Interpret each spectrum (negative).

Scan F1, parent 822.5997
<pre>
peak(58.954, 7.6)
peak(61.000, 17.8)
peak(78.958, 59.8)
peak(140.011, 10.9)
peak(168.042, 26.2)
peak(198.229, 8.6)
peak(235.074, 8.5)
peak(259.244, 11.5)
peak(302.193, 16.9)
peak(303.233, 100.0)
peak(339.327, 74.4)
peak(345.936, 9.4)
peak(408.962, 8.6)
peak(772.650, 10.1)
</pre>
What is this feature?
PE 20:4_22:0, C47H86NO8P, [M-H]-; phosphatidylethanolamine by its class-specific fragments. Double-bond positions are not determined. RT = 715 s.
Assigned peaks: 259.244: C19H31- | 302.193: C22H24N- | 303.233: C20H31O2- | 339.327: C22H43O2-

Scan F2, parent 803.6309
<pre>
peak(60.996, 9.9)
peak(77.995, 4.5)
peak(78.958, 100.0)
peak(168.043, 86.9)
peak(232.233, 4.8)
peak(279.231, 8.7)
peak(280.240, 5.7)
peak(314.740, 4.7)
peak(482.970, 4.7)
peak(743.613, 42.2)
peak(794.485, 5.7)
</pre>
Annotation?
[M+HCOO]- of SM 38:1;O2, C43H87N2O6P (rule-based lipid annotation). RT = 672 s.
Assigned peaks: 168.043: C8H8O4-• | 279.231: C13H31N2O4- | 743.613: C42H84N2O6P- (loss of C2H4O2)

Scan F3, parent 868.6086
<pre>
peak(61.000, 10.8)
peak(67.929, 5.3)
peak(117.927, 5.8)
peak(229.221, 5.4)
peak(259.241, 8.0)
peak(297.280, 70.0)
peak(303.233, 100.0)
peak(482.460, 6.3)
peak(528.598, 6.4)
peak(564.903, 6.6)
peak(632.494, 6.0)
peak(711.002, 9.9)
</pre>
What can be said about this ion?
The ion is C48H87NO10P-. RT = 647 s.
Assigned peaks: 297.280: C19H37O2- | 303.233: C20H31O2- | 482.460: C30H60NO3- | 632.494: C38H66NO6-

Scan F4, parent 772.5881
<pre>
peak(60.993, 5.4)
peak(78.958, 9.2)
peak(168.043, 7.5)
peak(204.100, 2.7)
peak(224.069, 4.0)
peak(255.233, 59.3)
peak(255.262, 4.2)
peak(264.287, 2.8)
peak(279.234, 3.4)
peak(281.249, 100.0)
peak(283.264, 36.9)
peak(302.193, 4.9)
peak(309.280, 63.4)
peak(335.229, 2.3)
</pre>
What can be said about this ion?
Ion C43H83NO8P-, likely [M-H]- of C43H84NO8P; structure open. Likely class: Glycerophospholipids. RT = 664 s.
Assigned peaks: 60.993: CHO3- | 255.233: C16H31O2- | 281.249: C18H33O2- | 283.264: C18H35O2- | 302.193: C22H24N- | 309.280: C20H37O2-

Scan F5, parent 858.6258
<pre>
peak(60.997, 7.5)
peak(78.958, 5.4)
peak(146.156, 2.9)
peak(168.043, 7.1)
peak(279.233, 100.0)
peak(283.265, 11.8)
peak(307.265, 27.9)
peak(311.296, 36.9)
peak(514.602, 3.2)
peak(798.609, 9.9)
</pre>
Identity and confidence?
Fragments are those of a phosphatidylcholine. Mass fits PC 18:2_20:0, C46H88NO8P, as [M+HCOO]-. RT = 675 s.
Assigned peaks: 168.043: C4H11NO4P- | 279.233: C18H31O2- | 283.265: C18H35O2- | 307.265: C20H35O2- | 311.296: C20H39O2-

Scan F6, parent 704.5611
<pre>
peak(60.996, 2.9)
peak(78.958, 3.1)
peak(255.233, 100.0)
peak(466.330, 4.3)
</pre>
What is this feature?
The ion is C39H79NO7P-. RT = 655 s.
Assigned peaks: 255.233: C16H31O2- | 466.330: C23H49NO6P-

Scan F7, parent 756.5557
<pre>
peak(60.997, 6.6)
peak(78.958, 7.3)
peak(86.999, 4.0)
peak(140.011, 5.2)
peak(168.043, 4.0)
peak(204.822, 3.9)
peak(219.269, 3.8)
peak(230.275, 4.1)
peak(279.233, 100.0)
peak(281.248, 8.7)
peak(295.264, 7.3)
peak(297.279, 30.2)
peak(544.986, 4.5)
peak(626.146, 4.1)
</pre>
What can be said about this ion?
Fragments are those of a phosphatidylethanolamine. Mass fits PE 18:2_19:0, C42H80NO8P, as [M-H]-. RT = 660 s.
Assigned peaks: 279.233: C18H31O2- | 281.248: C18H33O2- | 295.264: C19H35O2-

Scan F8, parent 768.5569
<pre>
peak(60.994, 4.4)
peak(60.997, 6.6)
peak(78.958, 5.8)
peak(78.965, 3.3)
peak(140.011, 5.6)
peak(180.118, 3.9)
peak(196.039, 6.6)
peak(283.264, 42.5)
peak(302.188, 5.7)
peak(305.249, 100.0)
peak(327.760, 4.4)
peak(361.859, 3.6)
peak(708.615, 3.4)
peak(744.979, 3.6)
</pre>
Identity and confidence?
[M-H]- of PE 18:0_20:3, C43H80NO8P (rule-based lipid annotation). RT = 657 s.
Assigned peaks: 60.994: CHO3- | 196.039: C5H11NO5P- | 283.264: C18H35O2- | 305.249: C20H33O2-

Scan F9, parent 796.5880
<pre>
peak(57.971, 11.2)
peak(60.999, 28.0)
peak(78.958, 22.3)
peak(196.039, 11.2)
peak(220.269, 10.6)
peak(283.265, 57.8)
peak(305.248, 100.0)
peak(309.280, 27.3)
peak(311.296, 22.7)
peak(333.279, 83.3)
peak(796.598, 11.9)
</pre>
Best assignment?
Level 3: PE 40:3 | C45H84NO8P | [M-H]-. RT = 698 s.
Assigned peaks: 196.039: C5H11NO5P- | 283.265: C18H35O2- | 305.248: C20H33O2- | 309.280: C20H37O2- | 311.296: C20H39O2- | 796.598: C45H83NO8P- (precursor)

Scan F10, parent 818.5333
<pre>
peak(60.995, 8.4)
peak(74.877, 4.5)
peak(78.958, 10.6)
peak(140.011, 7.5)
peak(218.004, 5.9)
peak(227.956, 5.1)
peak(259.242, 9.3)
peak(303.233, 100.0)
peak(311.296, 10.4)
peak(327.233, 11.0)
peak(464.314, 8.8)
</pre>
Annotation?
[M-H+HCOONa]- of PE O-38:5, C43H78NO7P. Another ion of the same compound would help confirm this. RT = 660 s.
Assigned peaks: 227.956: C3H3NO9P- | 311.296: C20H39O2- | 464.314: C21H48NNaO6P-

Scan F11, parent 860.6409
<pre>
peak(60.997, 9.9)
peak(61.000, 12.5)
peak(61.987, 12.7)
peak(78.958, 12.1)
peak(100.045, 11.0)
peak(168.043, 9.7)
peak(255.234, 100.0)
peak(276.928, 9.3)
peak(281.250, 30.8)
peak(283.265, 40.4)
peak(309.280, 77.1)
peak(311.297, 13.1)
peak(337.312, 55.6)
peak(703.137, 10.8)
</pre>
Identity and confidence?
The ion is C47H91NO10P-. RT = 700 s.
Assigned peaks: 168.043: C4H11NO4P- | 255.234: C16H31O2- | 281.250: C18H33O2- | 283.265: C18H35O2- | 309.280: C20H37O2- | 311.297: C20H39O2- | 337.312: C22H41O2-

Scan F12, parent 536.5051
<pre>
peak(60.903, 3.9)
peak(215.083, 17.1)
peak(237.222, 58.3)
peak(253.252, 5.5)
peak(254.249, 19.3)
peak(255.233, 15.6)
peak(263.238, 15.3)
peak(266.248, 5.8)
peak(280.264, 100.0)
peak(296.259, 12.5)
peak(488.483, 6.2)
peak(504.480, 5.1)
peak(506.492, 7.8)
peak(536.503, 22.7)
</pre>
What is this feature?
The ion is C34H66NO3-. Another ion of the same compound would help confirm this. RT = 630 s.
Assigned peaks: 255.233: C16H31O2- | 263.238: C18H31O- | 280.264: C18H34NO- | 488.483: C33H62NO- (loss of CH4O2) | 504.480: C33H62NO2- (loss of CH4O) | 536.503: C34H66NO3- (precursor)

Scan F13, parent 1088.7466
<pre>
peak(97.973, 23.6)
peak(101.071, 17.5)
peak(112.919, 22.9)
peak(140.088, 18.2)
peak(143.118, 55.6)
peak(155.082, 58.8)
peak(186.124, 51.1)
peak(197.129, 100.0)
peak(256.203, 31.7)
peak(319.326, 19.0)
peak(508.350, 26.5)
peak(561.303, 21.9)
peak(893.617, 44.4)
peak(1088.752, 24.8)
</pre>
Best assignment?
No confident match or formula. RT = 692 s

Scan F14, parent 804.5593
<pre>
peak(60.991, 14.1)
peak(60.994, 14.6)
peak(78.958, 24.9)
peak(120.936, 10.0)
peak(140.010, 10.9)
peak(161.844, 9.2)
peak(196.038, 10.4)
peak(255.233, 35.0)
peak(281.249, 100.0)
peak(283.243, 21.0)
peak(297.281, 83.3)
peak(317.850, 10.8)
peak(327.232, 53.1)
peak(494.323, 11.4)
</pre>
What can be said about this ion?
[M-H]- of PE 19:0_22:6, C46H80NO8P (rule-based lipid annotation). Chain lengths come from the fragments; sn-positions and double-bond positions are open. RT = 646 s.
Assigned peaks: 60.994: CHO3- | 196.038: C5H11NO5P- | 255.233: C16H31O2- | 281.249: C18H33O2- | 297.281: C19H37O2- | 327.232: C15H36O5P-

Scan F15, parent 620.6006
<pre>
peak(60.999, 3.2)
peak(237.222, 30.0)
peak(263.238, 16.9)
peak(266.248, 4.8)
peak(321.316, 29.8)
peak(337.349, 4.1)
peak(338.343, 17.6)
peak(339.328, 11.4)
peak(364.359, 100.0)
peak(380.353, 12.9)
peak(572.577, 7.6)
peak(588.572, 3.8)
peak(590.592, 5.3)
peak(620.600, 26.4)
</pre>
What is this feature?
[M-H]- of C40H79NO3. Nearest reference: Cer 40:1;O2; the fit is partial. (ceramide). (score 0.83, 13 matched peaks). RT = 719 s.
Assigned peaks: 237.222: C16H29O- | 263.238: C18H31O- | 321.316: C22H41O- | 338.343: C22H44NO- | 339.328: C22H43O2- | 364.359: C24H46NO- | 380.353: C24H46NO2- | 572.577: C39H74NO- (loss of CH4O2) | 588.572: C39H74NO2- (loss of CH4O) | 620.600: C40H78NO3- (precursor)

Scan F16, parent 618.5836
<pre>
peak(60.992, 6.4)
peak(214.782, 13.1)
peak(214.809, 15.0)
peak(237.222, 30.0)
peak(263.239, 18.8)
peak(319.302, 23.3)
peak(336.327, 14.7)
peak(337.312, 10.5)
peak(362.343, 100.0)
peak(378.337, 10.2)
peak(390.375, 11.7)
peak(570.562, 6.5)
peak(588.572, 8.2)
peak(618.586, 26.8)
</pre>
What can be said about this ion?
Ion C40H76NO3-, likely [M-H]- of C40H77NO3; structure open. Likely class: Sphingolipids. RT = 709 s.
Assigned peaks: 237.222: C16H29O- | 263.239: C18H31O- | 319.302: C22H39O- | 336.327: C22H42NO- | 337.312: C22H41O2- | 362.343: C24H44NO- | 390.375: C26H48NO- | 570.562: C39H72NO- (loss of CH4O2) | 618.586: C40H76NO3- (precursor)

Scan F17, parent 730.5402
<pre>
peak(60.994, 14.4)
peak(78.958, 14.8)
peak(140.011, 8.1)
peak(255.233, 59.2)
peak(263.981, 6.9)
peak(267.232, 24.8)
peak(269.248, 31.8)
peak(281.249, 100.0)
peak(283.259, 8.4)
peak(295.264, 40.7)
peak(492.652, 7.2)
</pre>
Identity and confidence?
phosphatidylethanolamine; PE 35:1; C40H78NO8P; [M-H]-. RT = 660 s.
Assigned peaks: 60.994: CHO3- | 281.249: C18H33O2- | 295.264: C19H35O2-

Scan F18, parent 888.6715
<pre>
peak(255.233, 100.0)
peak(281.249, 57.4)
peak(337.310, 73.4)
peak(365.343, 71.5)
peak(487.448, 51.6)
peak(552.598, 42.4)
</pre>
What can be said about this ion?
The ion is C49H95NO10P-. Likely class: Glycerophospholipids. RT = 734 s.
Assigned peaks: 255.233: C16H31O2- | 281.249: C18H33O2- | 365.343: C24H45O2-

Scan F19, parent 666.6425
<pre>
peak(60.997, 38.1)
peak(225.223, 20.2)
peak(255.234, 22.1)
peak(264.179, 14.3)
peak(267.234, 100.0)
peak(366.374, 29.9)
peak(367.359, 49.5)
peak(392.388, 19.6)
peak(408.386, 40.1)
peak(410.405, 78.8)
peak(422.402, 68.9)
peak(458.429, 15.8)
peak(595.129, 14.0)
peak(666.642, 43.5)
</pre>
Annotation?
Ion C42H84NO4-, likely [M-H]- of C42H85NO4; structure open. Likely class: Sphingolipids. RT = 757 s.
Assigned peaks: 225.223: C15H29O- | 255.234: C16H31O2- | 267.234: C17H31O2- | 366.374: C24H48NO- | 367.359: C24H47O2- | 408.386: C26H50NO2- | 422.402: C27H52NO2- | 666.642: C42H84NO4- (precursor)

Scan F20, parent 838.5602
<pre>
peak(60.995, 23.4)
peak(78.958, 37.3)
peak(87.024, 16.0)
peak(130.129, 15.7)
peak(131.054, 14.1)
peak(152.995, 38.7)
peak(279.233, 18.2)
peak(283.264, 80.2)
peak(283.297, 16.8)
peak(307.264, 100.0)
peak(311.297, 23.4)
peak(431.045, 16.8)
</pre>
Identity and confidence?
The ion is C44H82NNaO10P-. Another ion of the same compound would help confirm this. RT = 683 s.
Assigned peaks: 152.995: CH7NaO5P- | 279.233: C18H31O2- | 283.264: C18H35O2- | 307.264: C18H36NaO2- | 311.297: C20H39O2-

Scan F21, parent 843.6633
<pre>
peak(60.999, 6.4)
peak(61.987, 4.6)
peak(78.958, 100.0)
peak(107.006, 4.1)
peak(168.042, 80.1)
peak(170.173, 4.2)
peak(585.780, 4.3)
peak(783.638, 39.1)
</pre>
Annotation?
Fragments are those of a sphingomyelin. Mass fits SM 41:2;O2, C46H91N2O6P, as [M+HCOO]-. RT = 687 s.
Assigned peaks: 783.638: C45H88N2O6P- (loss of C2H4O2)

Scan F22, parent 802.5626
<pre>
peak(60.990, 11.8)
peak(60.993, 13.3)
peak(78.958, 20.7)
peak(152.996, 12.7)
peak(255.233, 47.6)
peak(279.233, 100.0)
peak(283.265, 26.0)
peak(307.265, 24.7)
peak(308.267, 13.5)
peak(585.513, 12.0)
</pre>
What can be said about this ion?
The ion is C43H81NO10P-. Likely class: Glycerophospholipids. RT = 645 s.
Assigned peaks: 60.993: CHO3- | 152.996: C3H6O5P- | 279.233: C18H31O2- | 283.265: C18H35O2- | 307.265: C20H35O2- | 585.513: C35H69O6-

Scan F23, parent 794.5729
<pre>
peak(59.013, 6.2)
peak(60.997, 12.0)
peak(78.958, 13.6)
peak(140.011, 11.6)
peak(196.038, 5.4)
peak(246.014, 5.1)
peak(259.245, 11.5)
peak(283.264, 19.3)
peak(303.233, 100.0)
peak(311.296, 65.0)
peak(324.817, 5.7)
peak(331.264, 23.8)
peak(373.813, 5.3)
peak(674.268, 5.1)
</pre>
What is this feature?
Head-group and chain ions give phosphatidylethanolamine: PE 20:0_20:4, C45H82NO8P, [M-H]-. Chain lengths come from the fragments; sn-positions and double-bond positions are open. RT = 676 s.
Assigned peaks: 196.038: C5H11NO5P- | 259.245: C19H31- | 303.233: C20H31O2- | 311.296: C20H39O2- | 331.264: C22H35O2-

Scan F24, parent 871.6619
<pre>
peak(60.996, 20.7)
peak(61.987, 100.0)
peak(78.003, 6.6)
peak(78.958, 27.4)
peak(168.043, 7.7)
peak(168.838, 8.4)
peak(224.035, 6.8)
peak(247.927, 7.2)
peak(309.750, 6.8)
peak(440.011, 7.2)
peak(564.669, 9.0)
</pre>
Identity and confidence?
Not annotated. RT = 718 s

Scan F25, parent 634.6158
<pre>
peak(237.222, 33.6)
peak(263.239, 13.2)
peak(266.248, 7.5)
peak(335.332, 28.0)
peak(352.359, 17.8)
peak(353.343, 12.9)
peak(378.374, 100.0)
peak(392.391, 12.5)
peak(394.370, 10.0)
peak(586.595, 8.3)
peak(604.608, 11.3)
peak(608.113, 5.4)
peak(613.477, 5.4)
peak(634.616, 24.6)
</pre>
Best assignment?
Ion C41H80NO3-, likely [M-H]- of C41H81NO3; structure open. RT = 756 s.
Assigned peaks: 263.239: C18H31O- | 335.332: C23H43O- | 352.359: C23H46NO- | 353.343: C23H45O2- | 378.374: C25H48NO- | 392.391: C26H50NO- | 394.370: C25H48NO2- | 586.595: C40H76NO- (loss of CH4O2) | 604.608: C40H78NO2- (loss of CH2O) | 634.616: C41H80NO3- (precursor)

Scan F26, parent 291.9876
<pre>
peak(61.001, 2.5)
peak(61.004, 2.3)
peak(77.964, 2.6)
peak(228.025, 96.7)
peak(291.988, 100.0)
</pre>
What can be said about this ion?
Ion C8H4F6NO2S-, likely [M-H]- of C8H5F6NO2S; structure open. RT = 888 s.
Assigned peaks: 228.025: C8H4F6N- (loss of O2S) | 291.988: C8H4F6NO2S- (precursor)
Candidates for C8H5F6NO2S [M-H]-, with the chance of each: 3,5-bis(trifluoromethyl)benzenesulfonamide, NS(=O)(=O)c1cc(C(F)(F)F)cc(C(F)(F)F)c1 (0.22) | 2,5-bis(trifluoromethyl)benzenesulfonamide, NS(=O)(=O)c1cc(C(F)(F)F)ccc1C(F)(F)F (0.06) | 2,4-bis(trifluoromethyl)benzenesulfonamide, NS(=O)(=O)c1ccc(C(F)(F)F)cc1C(F)(F)F (0.05) | something else (0.67)

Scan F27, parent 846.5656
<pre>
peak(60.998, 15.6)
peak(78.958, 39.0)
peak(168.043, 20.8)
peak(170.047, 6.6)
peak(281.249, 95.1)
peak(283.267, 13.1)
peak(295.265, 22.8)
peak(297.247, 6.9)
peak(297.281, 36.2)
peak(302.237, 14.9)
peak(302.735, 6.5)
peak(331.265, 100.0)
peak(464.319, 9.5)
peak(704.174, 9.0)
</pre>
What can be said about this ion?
[M-H+HCOONa]- of PE O-40:5, C45H82NO7P. Another ion of the same compound would help confirm this. RT = 688 s.
Assigned peaks: 281.249: C18H33O2- | 295.265: C19H35O2- | 297.281: C19H37O2- | 331.265: C22H35O2- | 464.319: C30H42NO3-

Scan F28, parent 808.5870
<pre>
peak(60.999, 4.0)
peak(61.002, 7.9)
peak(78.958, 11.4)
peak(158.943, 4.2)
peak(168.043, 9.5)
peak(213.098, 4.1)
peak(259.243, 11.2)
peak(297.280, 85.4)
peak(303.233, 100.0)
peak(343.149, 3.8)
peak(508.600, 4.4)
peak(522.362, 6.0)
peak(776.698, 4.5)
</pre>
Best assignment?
The ion is C46H83NO8P-. Another ion of the same compound would help confirm this. RT = 648 s.
Assigned peaks: 259.243: C19H31- | 297.280: C19H37O2- | 303.233: C20H31O2-

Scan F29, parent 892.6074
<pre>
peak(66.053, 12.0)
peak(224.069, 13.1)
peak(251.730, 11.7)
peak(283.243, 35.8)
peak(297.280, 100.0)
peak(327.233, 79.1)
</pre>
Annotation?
Tentative composition C50H87NO10P-. RT = 634 s.
Assigned peaks: 224.069: C11H12O5-• | 283.243: C21H31- | 297.280: C19H37O2-

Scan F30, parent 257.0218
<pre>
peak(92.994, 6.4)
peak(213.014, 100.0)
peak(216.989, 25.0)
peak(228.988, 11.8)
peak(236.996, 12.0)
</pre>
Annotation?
No annotation. RT = 733 s

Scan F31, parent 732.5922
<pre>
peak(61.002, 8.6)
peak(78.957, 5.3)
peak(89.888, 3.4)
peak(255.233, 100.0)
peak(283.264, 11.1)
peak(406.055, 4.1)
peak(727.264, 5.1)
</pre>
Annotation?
Ion C41H83NO7P-, likely [M-H]- of C41H84NO7P; structure open. Likely class: Glycerophospholipids. RT = 694 s.
Assigned peaks: 255.233: C16H31O2-

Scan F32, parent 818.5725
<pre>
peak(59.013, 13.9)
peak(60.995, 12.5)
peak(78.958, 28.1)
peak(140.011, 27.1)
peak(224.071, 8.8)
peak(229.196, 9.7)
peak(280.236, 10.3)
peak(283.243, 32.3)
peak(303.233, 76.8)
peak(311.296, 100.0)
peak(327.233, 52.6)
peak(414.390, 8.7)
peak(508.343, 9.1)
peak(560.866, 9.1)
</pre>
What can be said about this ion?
Lipid: PE 20:0_22:6 (C47H82NO8P, [M-H]-). RT = 664 s.
Assigned peaks: 140.011: C2H7NO4P- | 224.071: C7H15NO5P- | 303.233: C20H31O2- | 311.296: C20H39O2-

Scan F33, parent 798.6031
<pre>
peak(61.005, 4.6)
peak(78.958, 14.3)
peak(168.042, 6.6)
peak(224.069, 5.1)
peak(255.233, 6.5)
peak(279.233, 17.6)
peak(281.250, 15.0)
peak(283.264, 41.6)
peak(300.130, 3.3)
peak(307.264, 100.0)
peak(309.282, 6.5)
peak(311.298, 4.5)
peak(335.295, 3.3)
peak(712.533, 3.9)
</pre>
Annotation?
Ion C45H85NO8P-, likely [M-H]- of C45H86NO8P; structure open. RT = 671 s.
Assigned peaks: 255.233: C16H31O2- | 281.250: C18H33O2- | 283.264: C18H35O2- | 307.264: C20H35O2- | 309.282: C20H37O2- | 311.298: C20H39O2-
Candidates for C45H86NO8P [M-H]-, with the chance of each: CCCCCC=CCC=CCCCCCCCCCC(=O)OC(COC(=O)CCCCCCCCCCCCCCCCC)COP(=O)(O)OCCN(C)C (0.18) | CCCCCC=CCC=CCCCCCCCCCC(=O)OCC(COP(=O)(O)OCCN(C)C)OC(=O)CCCCCCCCCCCCCCCCC (0.11) | something else (0.71)

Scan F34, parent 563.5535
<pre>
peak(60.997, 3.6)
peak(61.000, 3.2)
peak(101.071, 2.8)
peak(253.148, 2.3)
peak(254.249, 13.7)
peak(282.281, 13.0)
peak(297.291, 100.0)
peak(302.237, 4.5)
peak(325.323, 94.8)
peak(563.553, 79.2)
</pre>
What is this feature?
Ion C36H71N2O2-, likely [M-H]- of C36H72N2O2; structure open. RT = 688 s.
Assigned peaks: 254.249: C16H32NO- | 282.281: C18H36NO- | 297.291: C18H37N2O- | 325.323: C20H41N2O- | 563.553: C36H71N2O2- (precursor)
Candidates for C36H72N2O2 [M-H]-, with the chance of each: N-[2-(hexadecanoylamino)ethyl]octadecanamide, CCCCCCCCCCCCCCCCCC(=O)NCCNC(=O)CCCCCCCCCCCCCCC (0.46) | something else (0.54)

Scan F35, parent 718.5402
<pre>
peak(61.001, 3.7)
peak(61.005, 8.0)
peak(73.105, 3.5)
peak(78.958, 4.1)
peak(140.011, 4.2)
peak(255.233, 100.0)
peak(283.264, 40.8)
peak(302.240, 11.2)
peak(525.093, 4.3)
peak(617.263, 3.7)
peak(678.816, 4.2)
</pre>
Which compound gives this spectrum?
[M-H]- of PE 34:0, C39H78NO8P. RT = 679 s.
Assigned peaks: 255.233: C16H31O2- | 283.264: C18H35O2-

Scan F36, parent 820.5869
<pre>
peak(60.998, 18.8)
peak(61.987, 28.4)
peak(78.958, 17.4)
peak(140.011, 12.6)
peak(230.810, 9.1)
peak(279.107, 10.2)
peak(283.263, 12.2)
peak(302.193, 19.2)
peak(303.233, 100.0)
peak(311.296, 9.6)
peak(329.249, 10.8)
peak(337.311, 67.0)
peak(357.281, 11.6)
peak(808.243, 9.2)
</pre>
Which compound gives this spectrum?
Fragments are those of a phosphatidylethanolamine. Mass fits PE 20:4_22:1, C47H84NO8P, as [M-H]-. RT = 676 s.
Assigned peaks: 140.011: C6H4O4-• | 279.107: C21H13N-• | 302.193: C22H24N- | 303.233: C20H31O2- | 311.296: C20H39O2- | 329.249: C22H33O2- | 337.311: C22H41O2- | 357.281: C24H37O2-

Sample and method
Organism or sample type: Mus musculus
Mass spectrometer: Thermo Q Exactive HF-X Orbitrap
Genotype: p53 K316P mutant
Extract: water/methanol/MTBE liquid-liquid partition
Material: liver
Strain: C57BL/6J
Method: reversed phase C18 lipidomics, positive/negative switching
Run details: chromatography: Reversed phase; Acquity BEH C18 (100 x 2.1mm, 1.7um)
Project: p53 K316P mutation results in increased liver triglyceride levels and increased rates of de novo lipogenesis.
